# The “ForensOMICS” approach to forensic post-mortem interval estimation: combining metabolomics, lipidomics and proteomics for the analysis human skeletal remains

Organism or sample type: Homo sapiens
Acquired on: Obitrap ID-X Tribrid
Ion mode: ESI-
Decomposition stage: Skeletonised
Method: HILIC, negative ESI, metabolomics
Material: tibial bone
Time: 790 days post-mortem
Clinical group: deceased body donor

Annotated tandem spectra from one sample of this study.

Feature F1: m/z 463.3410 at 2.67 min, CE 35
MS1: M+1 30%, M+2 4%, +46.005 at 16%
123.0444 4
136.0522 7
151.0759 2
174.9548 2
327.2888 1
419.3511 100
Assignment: The ion is C28H47O5-. Likely class: Prenol lipids.
Peak assignments: m/z 123.0444 C7H7O2- | m/z 419.3511 C27H47O3- (CO2 lost)

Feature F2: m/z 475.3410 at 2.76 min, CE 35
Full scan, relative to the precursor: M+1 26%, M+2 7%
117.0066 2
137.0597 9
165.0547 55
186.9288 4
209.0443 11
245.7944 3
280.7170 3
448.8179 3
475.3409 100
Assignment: The ion is C29H47O5-.
Peak assignments: m/z 137.0597 C8H9O2- | m/z 165.0547 C9H9O3- | m/z 209.0443 C10H9O5- | m/z 475.3409 C29H47O5- (precursor)

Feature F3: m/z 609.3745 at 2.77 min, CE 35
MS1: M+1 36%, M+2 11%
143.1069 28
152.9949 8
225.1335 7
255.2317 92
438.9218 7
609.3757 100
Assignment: PG 8:0_16:0, C30H59O10P, [M-H]-; phosphatidylglycerol (or its isomer BMP) by its class-specific fragments.
Peak assignments: m/z 143.1069 C8H15O2- | m/z 152.9949 C3H6O5P- | m/z 225.1335 C9H21O6- | m/z 255.2317 C16H31O2- | m/z 609.3757 C30H58O10P- (precursor)

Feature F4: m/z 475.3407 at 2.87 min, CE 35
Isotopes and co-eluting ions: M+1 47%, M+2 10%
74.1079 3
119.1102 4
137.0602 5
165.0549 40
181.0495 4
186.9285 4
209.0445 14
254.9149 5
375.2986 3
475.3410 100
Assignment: The ion is C29H47O5-.
Peak assignments: m/z 137.0602 C8H9O2- | m/z 165.0549 C9H9O3- | m/z 181.0495 C9H9O4- | m/z 209.0445 C10H9O5- | m/z 475.3410 C29H47O5- (precursor)

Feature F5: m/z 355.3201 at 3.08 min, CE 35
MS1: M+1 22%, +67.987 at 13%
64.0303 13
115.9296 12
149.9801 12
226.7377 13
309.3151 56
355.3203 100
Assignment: The ion is C22H43O3-. Likely class: Fatty Acyls.
Peak assignments: m/z 309.3151 C21H41O- (CH2O2 lost) | m/z 355.3203 C22H43O3- (precursor)

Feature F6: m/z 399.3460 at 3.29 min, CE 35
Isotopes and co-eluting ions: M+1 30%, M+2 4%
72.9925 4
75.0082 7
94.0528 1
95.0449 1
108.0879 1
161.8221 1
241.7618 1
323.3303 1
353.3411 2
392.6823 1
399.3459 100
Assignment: The ion is C24H47O4-.
Peak assignments: m/z 72.9925 C2HO3- | m/z 75.0082 C2H3O3- | m/z 323.3303 C22H43O- (C2H4O3 lost) | m/z 353.3411 C23H45O2- (CH2O2 lost) | m/z 399.3459 C24H47O4- (precursor)

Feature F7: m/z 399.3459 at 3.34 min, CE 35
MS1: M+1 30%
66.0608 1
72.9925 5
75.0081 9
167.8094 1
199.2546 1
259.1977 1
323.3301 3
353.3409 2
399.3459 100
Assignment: The ion is C24H47O4-.
Peak assignments: m/z 72.9925 C2HO3- | m/z 75.0081 C2H3O3- | m/z 323.3301 C22H43O- (C2H4O3 lost) | m/z 353.3409 C23H45O2- (CH2O2 lost) | m/z 399.3459 C24H47O4- (precursor)

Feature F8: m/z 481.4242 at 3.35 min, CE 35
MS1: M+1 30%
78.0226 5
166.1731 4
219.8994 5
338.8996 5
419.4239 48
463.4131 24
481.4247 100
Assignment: Best ion formula, uncertain: C30H57O4-.
Structure candidates for C30H58O4 [M-H]-, most likely first: Equisetolic acid, O=C(O)CCCCCCCCCCCCCCCCCCCCCCCCCCCCC(=O)O: 0.22 | 13,14-Dimethyloctacosanedioic acid, CC(CCCCCCCCCCCCCC(=O)O)C(C)CCCCCCCCCCCC(=O)O: 0.16 | 2-ethyl-2,3-dihexylhexadecanedioic acid, CCCCCCC(CCCCCCCCCCCCC(=O)O)C(CC)(CCCCCC)C(=O)O: 0.11 | other: 0.51
Peak assignments: m/z 419.4239 C29H55O- (CH2O3 lost) | m/z 463.4131 C30H55O3- (H2O lost) | m/z 481.4247 C30H57O4- (precursor)

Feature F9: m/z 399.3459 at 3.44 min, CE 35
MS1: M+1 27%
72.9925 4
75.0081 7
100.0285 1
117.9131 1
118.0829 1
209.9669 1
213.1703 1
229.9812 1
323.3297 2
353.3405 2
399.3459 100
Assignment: The ion is C24H47O4-.
Peak assignments: m/z 72.9925 C2HO3- | m/z 75.0081 C2H3O3- | m/z 323.3297 C22H43O- (C2H4O3 lost) | m/z 353.3405 C23H45O2- (CH2O2 lost) | m/z 399.3459 C24H47O4- (precursor)

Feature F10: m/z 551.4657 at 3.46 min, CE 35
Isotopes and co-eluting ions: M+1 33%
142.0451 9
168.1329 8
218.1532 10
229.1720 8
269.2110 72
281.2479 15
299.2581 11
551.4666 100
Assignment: The ion is C34H63O5-. Likely class: Fatty Acyls.
Peak assignments: m/z 269.2110 C16H29O3- | m/z 281.2479 C18H33O2- | m/z 299.2581 C18H35O3- | m/z 551.4666 C34H63O5- (precursor)

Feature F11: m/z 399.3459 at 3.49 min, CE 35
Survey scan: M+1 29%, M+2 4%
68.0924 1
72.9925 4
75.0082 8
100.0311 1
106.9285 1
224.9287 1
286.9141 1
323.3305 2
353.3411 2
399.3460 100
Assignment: The ion is C24H47O4-.
Peak assignments: m/z 72.9925 C2HO3- | m/z 75.0082 C2H3O3- | m/z 323.3305 C22H43O- (C2H4O3 lost) | m/z 353.3411 C23H45O2- (CH2O2 lost) | m/z 399.3460 C24H47O4- (precursor)

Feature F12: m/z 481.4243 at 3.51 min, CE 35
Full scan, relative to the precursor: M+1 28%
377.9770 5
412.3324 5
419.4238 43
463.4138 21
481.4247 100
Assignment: The ion is C30H57O4-. Likely class: Fatty Acyls.
Structure candidates for C30H58O4 [M-H]-, most likely first: Equisetolic acid, O=C(O)CCCCCCCCCCCCCCCCCCCCCCCCCCCCC(=O)O: 0.26 | 13,14-Dimethyloctacosanedioic acid, CC(CCCCCCCCCCCCCC(=O)O)C(C)CCCCCCCCCCCC(=O)O: 0.18 | 2-ethyl-2,3-dihexylhexadecanedioic acid, CCCCCCC(CCCCCCCCCCCCC(=O)O)C(CC)(CCCCCC)C(=O)O: 0.11 | other: 0.45
Peak assignments: m/z 419.4238 C29H55O- (CH2O3 lost) | m/z 463.4138 C30H55O3- (H2O lost) | m/z 481.4247 C30H57O4- (precursor)

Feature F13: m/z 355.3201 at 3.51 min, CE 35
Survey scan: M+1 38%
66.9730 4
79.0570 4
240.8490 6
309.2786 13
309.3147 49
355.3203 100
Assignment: The ion is C22H43O3-. Likely class: Fatty Acyls.
Peak assignments: m/z 309.2786 C20H37O2- (C2H6O lost) | m/z 309.3147 C21H41O- (CH2O2 lost) | m/z 355.3203 C22H43O3- (precursor)

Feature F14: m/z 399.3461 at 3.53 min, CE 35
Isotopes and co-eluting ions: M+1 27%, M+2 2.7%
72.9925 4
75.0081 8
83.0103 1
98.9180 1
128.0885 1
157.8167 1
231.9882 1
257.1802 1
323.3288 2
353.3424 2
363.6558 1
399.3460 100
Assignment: The ion is C24H47O4-.
Peak assignments: m/z 72.9925 C2HO3- | m/z 75.0081 C2H3O3- | m/z 323.3288 C22H43O- (C2H4O3 lost) | m/z 353.3424 C23H45O2- (CH2O2 lost) | m/z 399.3460 C24H47O4- (precursor)

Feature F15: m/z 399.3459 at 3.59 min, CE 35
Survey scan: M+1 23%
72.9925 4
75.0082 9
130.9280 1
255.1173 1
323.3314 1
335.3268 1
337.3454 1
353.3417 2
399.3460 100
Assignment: The ion is C24H47O4-.
Peak assignments: m/z 72.9925 C2HO3- | m/z 75.0082 C2H3O3- | m/z 323.3314 C22H43O- (C2H4O3 lost) | m/z 337.3454 C23H45O- (CH2O3 lost) | m/z 353.3417 C23H45O2- (CH2O2 lost) | m/z 399.3460 C24H47O4- (precursor)

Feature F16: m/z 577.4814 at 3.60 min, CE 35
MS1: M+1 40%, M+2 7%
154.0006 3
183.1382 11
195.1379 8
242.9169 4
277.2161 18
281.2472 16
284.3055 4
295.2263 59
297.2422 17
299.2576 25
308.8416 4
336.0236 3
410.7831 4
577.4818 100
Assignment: The ion is C36H65O5-. Likely class: Fatty Acyls.
Peak assignments: m/z 183.1382 C11H19O2- | m/z 195.1379 C12H19O2- | m/z 277.2161 C18H29O2- | m/z 281.2472 C18H33O2- | m/z 295.2263 C18H31O3- | m/z 297.2422 C18H33O3- | m/z 299.2576 C18H35O3- | m/z 577.4818 C36H65O5- (precursor)

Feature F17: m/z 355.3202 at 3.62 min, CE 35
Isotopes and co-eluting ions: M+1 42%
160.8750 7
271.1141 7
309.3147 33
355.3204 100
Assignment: The ion is C22H43O3-. Likely class: Fatty Acyls.
Peak assignments: m/z 309.3147 C21H41O- (CH2O2 lost) | m/z 355.3204 C22H43O3- (precursor)

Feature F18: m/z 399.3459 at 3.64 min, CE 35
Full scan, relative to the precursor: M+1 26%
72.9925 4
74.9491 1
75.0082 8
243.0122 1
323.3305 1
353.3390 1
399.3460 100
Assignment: The ion is C24H47O4-.
Peak assignments: m/z 72.9925 C2HO3- | m/z 75.0082 C2H3O3- | m/z 323.3305 C22H43O- (C2H4O3 lost) | m/z 353.3390 C23H45O2- (CH2O2 lost) | m/z 399.3460 C24H47O4- (precursor)

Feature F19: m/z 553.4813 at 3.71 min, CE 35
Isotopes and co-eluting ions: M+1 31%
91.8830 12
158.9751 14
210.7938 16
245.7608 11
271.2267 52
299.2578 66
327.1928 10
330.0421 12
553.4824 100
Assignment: Likely formula C34H66O5 ([M-H]-, ion C34H65O5-). Likely class: Fatty Acyls.
Structure candidates for C34H66O5 [M-H]-, most likely first: 11-(11-hydroxyhexadecanoyloxy)octadecanoic acid, CCCCCCCC(CCCCCCCCCC(=O)O)OC(=O)CCCCCCCCCC(O)CCCCC: 0.15 | 16-(18-hydroxyoctadecanoyloxy)hexadecanoic acid, O=C(O)CCCCCCCCCCCCCCCOC(=O)CCCCCCCCCCCCCCCCCO: 0.09 | CCCCCCCCCCCCCCCCC(OC(=O)CCCCCCCCCCCCCCCO)C(=O)O (in silico): 0.03 | other: 0.73
Peak assignments: m/z 271.2267 C16H31O3- | m/z 299.2578 C18H35O3- | m/z 553.4824 C34H65O5- (precursor)

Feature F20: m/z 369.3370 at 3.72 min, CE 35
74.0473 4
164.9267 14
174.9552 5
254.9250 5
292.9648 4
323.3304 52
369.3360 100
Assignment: The ion is C23H45O3-. Likely class: Fatty Acyls.
Peak assignments: m/z 323.3304 C22H43O- (CH2O2 lost) | m/z 369.3360 C23H45O3- (precursor)

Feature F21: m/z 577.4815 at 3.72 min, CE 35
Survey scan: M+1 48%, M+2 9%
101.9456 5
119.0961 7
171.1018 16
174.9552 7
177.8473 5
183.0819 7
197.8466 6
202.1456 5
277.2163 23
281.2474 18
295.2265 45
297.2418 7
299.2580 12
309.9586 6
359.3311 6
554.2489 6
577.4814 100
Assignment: The ion is C36H65O5-. Likely class: Fatty Acyls.
Peak assignments: m/z 171.1018 C9H15O3- | m/z 183.0819 C13H11O- | m/z 277.2163 C18H29O2- | m/z 281.2474 C18H33O2- | m/z 295.2265 C18H31O3- | m/z 297.2418 C18H33O3- | m/z 299.2580 C18H35O3- | m/z 359.3311 C25H43O- | m/z 577.4814 C36H65O5- (precursor)

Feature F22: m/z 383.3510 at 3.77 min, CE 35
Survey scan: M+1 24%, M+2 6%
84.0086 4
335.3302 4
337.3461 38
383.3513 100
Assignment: The ion is C24H47O3-. Likely class: Fatty Acyls.
Peak assignments: m/z 335.3302 C23H43O- (CH4O2 lost) | m/z 337.3461 C23H45O- (CH2O2 lost) | m/z 383.3513 C24H47O3- (precursor)

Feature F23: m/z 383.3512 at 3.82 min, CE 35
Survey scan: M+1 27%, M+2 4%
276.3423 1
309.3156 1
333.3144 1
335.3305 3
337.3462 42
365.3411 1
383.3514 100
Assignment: The ion is C24H47O3-. Likely class: Fatty Acyls.
Peak assignments: m/z 335.3305 C23H43O- (CH4O2 lost) | m/z 337.3462 C23H45O- (CH2O2 lost) | m/z 383.3514 C24H47O3- (precursor)

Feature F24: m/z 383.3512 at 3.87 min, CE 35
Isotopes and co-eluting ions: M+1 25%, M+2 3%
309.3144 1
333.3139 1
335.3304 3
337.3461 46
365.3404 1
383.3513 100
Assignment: The ion is C24H47O3-. Likely class: Fatty Acyls.
Peak assignments: m/z 335.3304 C23H43O- (CH4O2 lost) | m/z 337.3461 C23H45O- (CH2O2 lost) | m/z 383.3513 C24H47O3- (precursor)

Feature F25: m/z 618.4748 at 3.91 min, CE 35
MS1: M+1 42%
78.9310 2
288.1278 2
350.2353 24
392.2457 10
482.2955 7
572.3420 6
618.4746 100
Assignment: The ion is C34H68NO6S-. Likely class: Fatty Acyls.
Peak assignments: m/z 288.1278 C13H22NO4S- | m/z 350.2353 C17H36NO4S- | m/z 392.2457 C19H38NO5S- | m/z 618.4746 C34H68NO6S- (precursor)

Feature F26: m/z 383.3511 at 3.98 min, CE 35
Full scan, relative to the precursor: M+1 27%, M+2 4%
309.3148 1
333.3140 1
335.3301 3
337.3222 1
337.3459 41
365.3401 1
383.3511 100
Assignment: The ion is C24H47O3-. Likely class: Fatty Acyls.
Peak assignments: m/z 335.3301 C23H43O- (CH4O2 lost) | m/z 337.3459 C23H45O- (CH2O2 lost) | m/z 383.3511 C24H47O3- (precursor)

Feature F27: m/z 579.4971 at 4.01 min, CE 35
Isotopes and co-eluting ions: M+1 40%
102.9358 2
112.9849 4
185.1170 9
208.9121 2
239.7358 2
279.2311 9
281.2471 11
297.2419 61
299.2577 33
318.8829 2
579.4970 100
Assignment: Best ion formula, uncertain: C36H67O5-. Likely class: Fatty Acyls.
Peak assignments: m/z 185.1170 C10H17O3- | m/z 279.2311 C18H31O2- | m/z 281.2471 C18H33O2- | m/z 297.2419 C18H33O3- | m/z 299.2577 C18H35O3- | m/z 579.4970 C36H67O5- (precursor)

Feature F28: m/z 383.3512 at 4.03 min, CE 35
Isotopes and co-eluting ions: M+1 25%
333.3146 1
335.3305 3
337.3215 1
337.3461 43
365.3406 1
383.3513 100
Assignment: The ion is C24H47O3-. Likely class: Fatty Acyls.
Peak assignments: m/z 335.3305 C23H43O- (CH4O2 lost) | m/z 337.3461 C23H45O- (CH2O2 lost) | m/z 383.3513 C24H47O3- (precursor)

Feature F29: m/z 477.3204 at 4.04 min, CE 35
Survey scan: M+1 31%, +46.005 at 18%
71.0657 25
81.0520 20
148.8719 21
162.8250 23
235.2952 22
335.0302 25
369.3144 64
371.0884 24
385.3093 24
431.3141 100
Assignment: The ion is C28H45O6-.
Peak assignments: m/z 369.3144 C26H41O- | m/z 385.3093 C26H41O2- (C2H4O4 lost) | m/z 431.3141 C27H43O4- (CH2O2 lost)
